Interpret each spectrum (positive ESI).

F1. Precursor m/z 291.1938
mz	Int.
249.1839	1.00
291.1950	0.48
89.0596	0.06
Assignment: Ion formula C18H27O3+; adduct and structure open. Observed at 10.5 min.
Annotated peaks: 249.1839 C16H25O2+ loss of C2H2O; 291.1950 precursor

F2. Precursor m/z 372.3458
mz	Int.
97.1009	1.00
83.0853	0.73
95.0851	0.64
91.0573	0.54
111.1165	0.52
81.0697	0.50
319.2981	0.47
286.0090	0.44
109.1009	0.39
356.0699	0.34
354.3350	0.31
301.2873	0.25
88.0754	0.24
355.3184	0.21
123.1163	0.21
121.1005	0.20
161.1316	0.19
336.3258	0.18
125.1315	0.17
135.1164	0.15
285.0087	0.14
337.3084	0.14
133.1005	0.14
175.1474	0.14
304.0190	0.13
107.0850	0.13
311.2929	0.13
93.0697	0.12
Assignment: Ion formula C22H46NO3+; adduct and structure open. Observed at 10.5 min.
Annotated peaks: 81.0697 C6H9+; 83.0853 C6H11+; 93.0697 C7H9+; 95.0851 C7H11+; 97.1009 C7H13+; 107.0850 C8H11+; 109.1009 C8H13+; 111.1165 C8H15+; 121.1005 C9H13+; 123.1163 C9H15+; 125.1315 C9H17+; 133.1005 C10H13+; 135.1164 C10H15+; 161.1316 C12H17+; 175.1474 C13H19+; 301.2873 C22H37+ loss of H9NO3; 311.2929 C20H39O2+ loss of C2H7NO; 319.2981 C22H39O+ loss of 2 H2O + NH3; 336.3258 C22H42NO+ loss of 2 H2O; 337.3084 C22H41O2+ loss of H2O + NH3; 354.3350 C22H44NO2+ loss of H2O; 355.3184 C22H43O3+ loss of NH3

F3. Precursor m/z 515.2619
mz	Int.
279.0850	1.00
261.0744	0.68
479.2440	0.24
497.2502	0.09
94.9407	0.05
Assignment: Ion formula C29H39O8+; adduct and structure open. Observed at 10.5 min.
Annotated peaks: 261.0744 C14H13O5+; 279.0850 C14H15O6+; 497.2502 C29H37O7+ loss of H2O

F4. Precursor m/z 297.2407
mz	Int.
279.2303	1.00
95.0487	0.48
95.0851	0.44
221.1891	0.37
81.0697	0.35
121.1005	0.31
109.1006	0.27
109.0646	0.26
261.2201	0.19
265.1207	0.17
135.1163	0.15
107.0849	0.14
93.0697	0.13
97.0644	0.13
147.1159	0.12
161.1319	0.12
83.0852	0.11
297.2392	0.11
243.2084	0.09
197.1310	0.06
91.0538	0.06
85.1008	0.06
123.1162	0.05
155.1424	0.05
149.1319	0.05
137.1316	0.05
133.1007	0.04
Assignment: Ion formula C18H33O3+; adduct and structure open. Observed at 10.5 min.
Annotated peaks: 81.0697 C6H9+; 83.0852 C6H11+; 85.1008 C6H13+; 91.0538 C7H7+; 93.0697 C7H9+; 95.0487 C6H7O+; 95.0851 C7H11+; 97.0644 C6H9O+; 107.0849 C8H11+; 109.0646 C7H9O+; 109.1006 C8H13+; 121.1005 C9H13+; 123.1162 C9H15+; 133.1007 C10H13+; 135.1163 C10H15+; 137.1316 C10H17+; 147.1159 C11H15+; 149.1319 C11H17+; 155.1424 C10H19O+; 161.1319 C12H17+; 221.1891 C15H25O+ loss of C3H8O2; 261.2201 C18H29O+ loss of 2 H2O; 279.2303 C18H31O2+ loss of H2O; 297.2392 precursor

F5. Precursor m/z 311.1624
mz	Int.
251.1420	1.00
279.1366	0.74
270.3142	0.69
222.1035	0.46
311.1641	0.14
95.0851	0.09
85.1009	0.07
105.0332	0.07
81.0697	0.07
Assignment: Ion formula C20H23O3+; adduct and structure open. Observed at 10.6 min.
Annotated peaks: 81.0697 C6H9+; 85.1009 C6H13+; 95.0851 C7H11+; 105.0332 C7H5O+; 222.1035 C16H14O+•; 251.1420 C18H19O+ loss of C2H4O2; 279.1366 C19H19O2+ loss of CH4O; 311.1641 precursor

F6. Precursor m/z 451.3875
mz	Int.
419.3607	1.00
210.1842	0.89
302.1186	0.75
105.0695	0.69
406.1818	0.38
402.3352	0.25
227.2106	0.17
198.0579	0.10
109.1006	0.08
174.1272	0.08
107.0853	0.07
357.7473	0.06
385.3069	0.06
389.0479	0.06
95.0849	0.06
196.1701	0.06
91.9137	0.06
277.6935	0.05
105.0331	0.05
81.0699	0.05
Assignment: Ion formula C27H51N2O3+; adduct and structure open. Observed at 10.6 min.
Annotated peaks: 81.0699 C6H9+; 95.0849 C7H11+; 105.0331 C7H5O+; 105.0695 C8H9+; 107.0853 C8H11+; 109.1006 C8H13+; 174.1272 C12H16N+; 210.1842 C13H24NO+; 227.2106 C13H27N2O+; 402.3352 C26H44NO2+ loss of CH7NO; 419.3607 C26H47N2O2+ loss of CH4O

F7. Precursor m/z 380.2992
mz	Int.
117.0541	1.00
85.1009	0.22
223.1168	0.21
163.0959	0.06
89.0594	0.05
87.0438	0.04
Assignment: Ion C19H42NO6+, likely [M+NH4]+ of C19H38O6; structure open. Observed at 10.6 min.
Annotated peaks: 85.1009 C6H13+; 87.0438 C4H7O2+; 89.0594 C4H9O2+; 117.0541 C5H9O3+; 163.0959 C7H15O4+; 223.1168 C9H19O6+
Ranked candidates for C19H38O6 [M+NH4]+: methyl 2-[2-[2-(2-decoxyethoxy)ethoxy]ethoxy]acetate, CCCCCCCCCCOCCOCCOCCOCC(=O)OC: 0.46; not listed: 0.54

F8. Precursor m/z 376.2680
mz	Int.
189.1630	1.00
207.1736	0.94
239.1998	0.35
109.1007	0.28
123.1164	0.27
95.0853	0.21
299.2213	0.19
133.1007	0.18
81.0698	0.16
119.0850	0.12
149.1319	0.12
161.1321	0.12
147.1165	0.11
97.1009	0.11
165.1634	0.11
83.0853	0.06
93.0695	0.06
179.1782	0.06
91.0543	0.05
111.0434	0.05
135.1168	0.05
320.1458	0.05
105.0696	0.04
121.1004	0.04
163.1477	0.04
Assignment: Ion C19H38NO6+, likely [M+NH4]+ of C19H34O6; structure open. Likely class: Fatty Acyls. Observed at 10.6 min.
Annotated peaks: 81.0698 C6H9+; 83.0853 C6H11+; 91.0543 C7H7+; 93.0695 C7H9+; 95.0853 C7H11+; 97.1009 C7H13+; 105.0696 C8H9+; 109.1007 C8H13+; 111.0434 C6H7O2+; 119.0850 C9H11+; 121.1004 C9H13+; 123.1164 C9H15+; 133.1007 C10H13+; 135.1168 C10H15+; 147.1165 C11H15+; 149.1319 C11H17+; 161.1321 C12H17+; 163.1477 C12H19+; 165.1634 C12H21+; 179.1782 C13H23+; 189.1630 C14H21+; 239.1998 C15H27O2+; 299.2213 C17H31O4+ loss of C2H7NO2

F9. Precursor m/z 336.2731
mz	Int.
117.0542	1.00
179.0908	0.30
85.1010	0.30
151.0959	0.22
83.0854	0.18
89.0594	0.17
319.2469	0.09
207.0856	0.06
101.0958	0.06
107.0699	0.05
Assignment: Ion C17H38NO5+, likely [M+NH4]+ of C17H34O5; structure open. Observed at 10.6 min.
Annotated peaks: 83.0854 C6H11+; 85.1010 C6H13+; 101.0958 C6H13O+; 107.0699 C4H11O3+; 117.0542 C5H9O3+; 151.0959 C6H15O4+; 179.0908 C7H15O5+; 319.2469 C17H35O5+ loss of NH3
Ranked candidates for C17H34O5 [M+NH4]+: methyl 2-[2-(2-decoxyethoxy)ethoxy]acetate, CCCCCCCCCCOCCOCCOCC(=O)OC: 0.22; not listed: 0.78

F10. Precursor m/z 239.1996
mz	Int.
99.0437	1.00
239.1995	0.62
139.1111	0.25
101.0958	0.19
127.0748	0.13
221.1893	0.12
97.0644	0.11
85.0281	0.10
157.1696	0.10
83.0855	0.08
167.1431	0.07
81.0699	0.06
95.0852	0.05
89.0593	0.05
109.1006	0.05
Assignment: Ion formula C15H27O2+; adduct and structure open. Observed at 10.6 min.
Annotated peaks: 81.0699 C6H9+; 83.0855 C6H11+; 85.0281 C4H5O2+; 95.0852 C7H11+; 97.0644 C6H9O+; 99.0437 C5H7O2+; 101.0958 C6H13O+; 109.1006 C8H13+; 127.0748 C7H11O2+; 139.1111 C9H15O+; 167.1431 C11H19O+ loss of C4H8O; 221.1893 C15H25O+ loss of H2O; 239.1995 precursor

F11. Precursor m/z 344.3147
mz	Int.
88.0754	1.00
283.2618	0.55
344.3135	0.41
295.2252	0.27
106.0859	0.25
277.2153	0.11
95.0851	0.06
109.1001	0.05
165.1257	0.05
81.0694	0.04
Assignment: Ion C20H42NO3+, likely [M+H]+ of C20H41NO3; structure open. Likely class: Fatty Acyls. Observed at 10.6 min.
Annotated peaks: 81.0694 C6H9+; 88.0754 C4H10NO+; 95.0851 C7H11+; 106.0859 C4H12NO2+; 109.1001 C8H13+; 283.2618 C18H35O2+ loss of C2H7NO; 344.3135 precursor
Ranked candidates for C20H41NO3 [M+H]+: N,N-bis(2-hydroxyethyl)hexadecanamide, CCCCCCCCCCCCCCCC(=O)N(CCO)CCO: 0.45; 2-(2-hydroxyethylamino)ethyl hexadecanoate, CCCCCCCCCCCCCCCC(=O)OCCNCCO (in silico): 0.05; not listed: 0.50

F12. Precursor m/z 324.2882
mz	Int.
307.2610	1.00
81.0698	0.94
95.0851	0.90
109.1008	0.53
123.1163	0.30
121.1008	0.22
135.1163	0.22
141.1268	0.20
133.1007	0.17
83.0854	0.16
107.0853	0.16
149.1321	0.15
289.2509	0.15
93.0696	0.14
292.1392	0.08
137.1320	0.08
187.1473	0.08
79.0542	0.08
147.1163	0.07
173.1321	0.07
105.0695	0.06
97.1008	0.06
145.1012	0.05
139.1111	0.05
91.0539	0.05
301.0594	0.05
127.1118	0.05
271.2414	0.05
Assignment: Ion formula C20H38NO2+; adduct and structure open. Observed at 10.6 min.
Annotated peaks: 79.0542 C6H7+; 81.0698 C6H9+; 83.0854 C6H11+; 91.0539 C7H7+; 93.0696 C7H9+; 95.0851 C7H11+; 97.1008 C7H13+; 105.0695 C8H9+; 107.0853 C8H11+; 109.1008 C8H13+; 121.1008 C9H13+; 123.1163 C9H15+; 127.1118 C8H15O+; 133.1007 C10H13+; 135.1163 C10H15+; 137.1320 C10H17+; 139.1111 C9H15O+; 141.1268 C9H17O+; 145.1012 C11H13+; 147.1163 C11H15+; 149.1321 C11H17+; 173.1321 C13H17+; 271.2414 C20H31+ loss of 2 H2O + NH3; 289.2509 C20H33O+ loss of H2O + NH3; 307.2610 C20H35O2+ loss of NH3

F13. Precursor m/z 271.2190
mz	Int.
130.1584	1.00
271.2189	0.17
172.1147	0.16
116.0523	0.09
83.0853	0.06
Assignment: Ion C15H31N2S+, likely [M+H]+ of C15H30N2S; structure open. Likely class: Thioureas. Observed at 10.6 min.
Annotated peaks: 83.0853 C6H11+; 116.0523 C5H10NS+; 130.1584 C8H20N+; 172.1147 C9H18NS+ loss of C6H13N; 271.2189 precursor
Ranked candidates for C15H30N2S [M+H]+: 1,1-dibutyl-3-cyclohexylthiourea, CCCCN(CCCC)C(=S)NC1CCCCC1: 0.36; 3-cyclohexyl-1,1-bis(2-methylpropyl)thiourea, CC(C)CN(CC(C)C)C(=S)NC1CCCCC1: 0.15; not listed: 0.49

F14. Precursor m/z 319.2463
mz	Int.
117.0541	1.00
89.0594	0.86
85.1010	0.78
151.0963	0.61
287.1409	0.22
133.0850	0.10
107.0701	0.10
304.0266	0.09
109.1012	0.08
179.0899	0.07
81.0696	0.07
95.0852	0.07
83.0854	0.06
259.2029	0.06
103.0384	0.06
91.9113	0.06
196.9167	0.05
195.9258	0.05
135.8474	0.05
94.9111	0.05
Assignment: Ion C17H35O5+, likely [M+H]+ of C17H34O5; structure open. Observed at 10.7 min.
Annotated peaks: 81.0696 C6H9+; 83.0854 C6H11+; 85.1010 C6H13+; 95.0852 C7H11+; 103.0384 C4H7O3+; 107.0701 C4H11O3+; 109.1012 C8H13+; 117.0541 C5H9O3+; 151.0963 C6H15O4+; 179.0899 C7H15O5+
Ranked candidates for C17H34O5 [M+H]+: methyl 2-[2-(2-decoxyethoxy)ethoxy]acetate, CCCCCCCCCCOCCOCCOCC(=O)OC: 0.17; not listed: 0.83

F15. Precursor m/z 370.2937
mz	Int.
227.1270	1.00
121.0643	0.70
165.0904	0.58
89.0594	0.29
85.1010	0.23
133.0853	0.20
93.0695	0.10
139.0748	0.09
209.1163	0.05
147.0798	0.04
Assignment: Ion C21H40NO4+, likely [M+NH4]+ of C21H36O4; structure open. Likely class: Phenol ethers. Observed at 10.7 min.
Annotated peaks: 85.1010 C6H13+; 93.0695 C7H9+; 121.0643 C8H9O+; 139.0748 C8H11O2+; 147.0798 C10H11O+; 165.0904 C10H13O2+; 227.1270 C12H19O4+
Ranked candidates for C21H36O4 [M+NH4]+: CCCCCCC(C)(C)c1ccc(OCCOCCOCCO)cc1: 0.29; not listed: 0.71

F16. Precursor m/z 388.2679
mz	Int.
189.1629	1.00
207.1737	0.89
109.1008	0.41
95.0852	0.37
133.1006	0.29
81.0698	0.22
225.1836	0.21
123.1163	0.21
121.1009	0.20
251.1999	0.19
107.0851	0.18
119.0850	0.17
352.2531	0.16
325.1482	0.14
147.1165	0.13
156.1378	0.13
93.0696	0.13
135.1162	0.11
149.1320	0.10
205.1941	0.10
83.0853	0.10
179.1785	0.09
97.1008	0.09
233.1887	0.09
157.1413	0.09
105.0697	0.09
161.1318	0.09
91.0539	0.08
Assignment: Ion C20H38NO6+, likely [M+NH4]+ of C20H34O6; structure open. Observed at 10.8 min.
Annotated peaks: 81.0698 C6H9+; 83.0853 C6H11+; 91.0539 C7H7+; 93.0696 C7H9+; 95.0852 C7H11+; 97.1008 C7H13+; 105.0697 C8H9+; 107.0851 C8H11+; 109.1008 C8H13+; 119.0850 C9H11+; 121.1009 C9H13+; 123.1163 C9H15+; 133.1006 C10H13+; 135.1162 C10H15+; 147.1165 C11H15+; 149.1320 C11H17+; 156.1378 C9H18NO+; 161.1318 C12H17+; 179.1785 C13H23+; 189.1629 C14H21+; 205.1941 C15H25+; 207.1737 C14H23O+; 225.1836 C14H25O2+; 251.1999 C16H27O2+

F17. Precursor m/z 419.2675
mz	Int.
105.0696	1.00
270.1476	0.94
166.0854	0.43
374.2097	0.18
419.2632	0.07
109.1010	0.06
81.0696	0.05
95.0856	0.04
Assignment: Ion formula C27H35N2O2+; adduct and structure open. Observed at 10.8 min.
Annotated peaks: 81.0696 C6H9+; 95.0856 C7H11+; 105.0696 C8H9+; 109.1010 C8H13+; 166.0854 C9H12NO2+; 270.1476 C17H20NO2+; 374.2097 C25H28NO2+ loss of C2H7N; 419.2632 precursor

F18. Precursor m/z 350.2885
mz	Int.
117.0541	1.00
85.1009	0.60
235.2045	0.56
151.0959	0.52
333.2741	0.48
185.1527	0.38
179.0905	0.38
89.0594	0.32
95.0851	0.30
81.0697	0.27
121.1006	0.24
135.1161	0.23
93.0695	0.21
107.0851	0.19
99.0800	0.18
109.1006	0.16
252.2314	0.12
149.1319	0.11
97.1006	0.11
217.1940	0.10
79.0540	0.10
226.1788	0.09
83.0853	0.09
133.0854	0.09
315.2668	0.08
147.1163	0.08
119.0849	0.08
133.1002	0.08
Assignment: Ion C18H40NO5+, likely [M+NH4]+ of C18H36O5; structure open. Observed at 10.8 min.
Annotated peaks: 79.0540 C6H7+; 81.0697 C6H9+; 83.0853 C6H11+; 85.1009 C6H13+; 93.0695 C7H9+; 95.0851 C7H11+; 97.1006 C7H13+; 99.0800 C6H11O+; 107.0851 C8H11+; 109.1006 C8H13+; 117.0541 C5H9O3+; 119.0849 C9H11+; 121.1006 C9H13+; 133.1002 C10H13+; 135.1161 C10H15+; 147.1163 C11H15+; 149.1319 C11H17+; 151.0959 C6H15O4+; 179.0905 C7H15O5+; 185.1527 C11H21O2+; 217.1940 C16H25+; 235.2045 C16H27O+; 252.2314 C16H30NO+ loss of C2H10O4

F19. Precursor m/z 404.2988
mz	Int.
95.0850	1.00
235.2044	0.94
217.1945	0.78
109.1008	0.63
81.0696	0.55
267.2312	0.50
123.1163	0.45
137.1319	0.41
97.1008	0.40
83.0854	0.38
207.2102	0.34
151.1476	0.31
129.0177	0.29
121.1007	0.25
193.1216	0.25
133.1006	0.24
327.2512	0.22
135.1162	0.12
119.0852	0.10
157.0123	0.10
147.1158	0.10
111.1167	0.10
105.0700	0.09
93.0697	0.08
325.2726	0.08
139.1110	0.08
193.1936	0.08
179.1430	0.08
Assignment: Ion C21H42NO6+, likely [M+NH4]+ of C21H38O6; structure open. Observed at 10.8 min.
Annotated peaks: 81.0696 C6H9+; 83.0854 C6H11+; 93.0697 C7H9+; 95.0850 C7H11+; 97.1008 C7H13+; 105.0700 C8H9+; 109.1008 C8H13+; 111.1167 C8H15+; 119.0852 C9H11+; 121.1007 C9H13+; 123.1163 C9H15+; 129.0177 C5H5O4+; 133.1006 C10H13+; 135.1162 C10H15+; 137.1319 C10H17+; 139.1110 C9H15O+; 147.1158 C11H15+; 151.1476 C11H19+; 157.0123 C6H5O5+; 179.1430 C12H19O+; 193.1216 C12H17O2+; 193.1936 C14H25+; 207.2102 C15H27+; 217.1945 C16H25+; 267.2312 C17H31O2+; 325.2726 C20H37O3+ loss of CH5NO3; 327.2512 C19H35O4+ loss of C2H7NO2

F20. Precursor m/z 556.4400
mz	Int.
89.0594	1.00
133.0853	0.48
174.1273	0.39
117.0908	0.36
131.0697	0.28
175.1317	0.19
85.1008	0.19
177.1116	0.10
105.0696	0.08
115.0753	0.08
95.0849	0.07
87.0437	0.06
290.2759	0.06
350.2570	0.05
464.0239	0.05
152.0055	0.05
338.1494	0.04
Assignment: Ion formula C28H62NO9+; adduct and structure open. Likely class: Organooxygen compounds. Observed at 10.9 min.
Annotated peaks: 85.1008 C6H13+; 87.0437 C4H7O2+; 89.0594 C4H9O2+; 95.0849 C7H11+; 105.0696 C8H9+; 115.0753 C6H11O2+; 117.0908 C6H13O2+; 131.0697 C6H11O3+; 133.0853 C6H13O3+; 174.1273 C12H16N+; 177.1116 C8H17O4+

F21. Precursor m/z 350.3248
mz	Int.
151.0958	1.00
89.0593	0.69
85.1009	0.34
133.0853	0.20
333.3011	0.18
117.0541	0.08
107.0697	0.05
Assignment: Ion C19H44NO4+, likely [M+NH4]+ of C19H40O4; structure open. Likely class: Organooxygen compounds. Observed at 10.9 min.
Annotated peaks: 85.1009 C6H13+; 107.0697 C4H11O3+; 117.0541 C5H9O3+; 151.0958 C6H15O4+
Ranked candidates for C19H40O4 [M+NH4]+: 2-[2-(2-tridecoxyethoxy)ethoxy]ethanol, CCCCCCCCCCCCCOCCOCCOCCO: 0.48; not listed: 0.52

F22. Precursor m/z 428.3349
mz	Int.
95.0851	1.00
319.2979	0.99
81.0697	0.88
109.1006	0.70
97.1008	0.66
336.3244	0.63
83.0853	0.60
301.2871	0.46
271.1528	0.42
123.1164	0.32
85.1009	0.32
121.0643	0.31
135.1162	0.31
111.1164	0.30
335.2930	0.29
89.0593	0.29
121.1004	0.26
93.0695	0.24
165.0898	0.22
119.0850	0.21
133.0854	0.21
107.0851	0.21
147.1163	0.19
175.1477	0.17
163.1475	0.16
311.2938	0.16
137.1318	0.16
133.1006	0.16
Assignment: Ion formula C24H46NO5+; adduct and structure open. Observed at 10.9 min.
Annotated peaks: 81.0697 C6H9+; 83.0853 C6H11+; 85.1009 C6H13+; 93.0695 C7H9+; 95.0851 C7H11+; 97.1008 C7H13+; 107.0851 C8H11+; 109.1006 C8H13+; 111.1164 C8H15+; 119.0850 C9H11+; 121.0643 C8H9O+; 121.1004 C9H13+; 123.1164 C9H15+; 133.1006 C10H13+; 135.1162 C10H15+; 137.1318 C10H17+; 147.1163 C11H15+; 163.1475 C12H19+; 165.0898 C10H13O2+; 175.1477 C13H19+; 271.1528 C14H23O5+; 301.2871 C22H37+; 311.2938 C20H39O2+; 319.2979 C22H39O+; 335.2930 C22H39O2+ loss of C2H7NO3; 336.3244 C22H42NO+ loss of C2H4O4

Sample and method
Source given for the study: environmental samples
MS platform: Q Exactive
Material: soil dissolved organic matter
Extract: solid phase extraction (PPL), methanol
Method: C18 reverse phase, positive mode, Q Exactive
Setting: Amazon rain-forest soil
Dataset: Soil DOM
